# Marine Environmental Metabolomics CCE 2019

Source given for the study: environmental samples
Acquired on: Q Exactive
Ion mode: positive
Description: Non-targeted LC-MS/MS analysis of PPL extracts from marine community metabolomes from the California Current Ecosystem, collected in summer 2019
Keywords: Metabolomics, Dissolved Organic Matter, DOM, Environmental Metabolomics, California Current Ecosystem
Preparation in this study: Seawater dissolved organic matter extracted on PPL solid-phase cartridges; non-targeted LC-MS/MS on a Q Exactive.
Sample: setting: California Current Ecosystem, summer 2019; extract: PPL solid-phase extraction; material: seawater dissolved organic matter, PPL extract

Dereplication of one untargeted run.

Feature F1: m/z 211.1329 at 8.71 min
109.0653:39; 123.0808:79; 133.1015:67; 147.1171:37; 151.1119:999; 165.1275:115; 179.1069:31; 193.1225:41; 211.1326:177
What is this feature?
Likely formula C12H18O3 ([M+H]+, ion C12H19O3+). (p = 0.92).
Chance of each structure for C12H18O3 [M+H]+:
- 0.21 Jasmonic acid, CCC=CCC1C(=O)CCC1CC(=O)O
- 0.09 CCCc1oc(CCC(=O)O)c(C)c1C (in silico)
- 0.70 not listed

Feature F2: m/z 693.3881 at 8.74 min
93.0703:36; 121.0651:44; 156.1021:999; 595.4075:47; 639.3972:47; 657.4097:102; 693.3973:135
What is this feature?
No annotation.

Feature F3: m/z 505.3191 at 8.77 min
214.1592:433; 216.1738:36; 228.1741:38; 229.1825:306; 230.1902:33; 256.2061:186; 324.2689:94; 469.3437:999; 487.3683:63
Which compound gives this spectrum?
Unassigned.
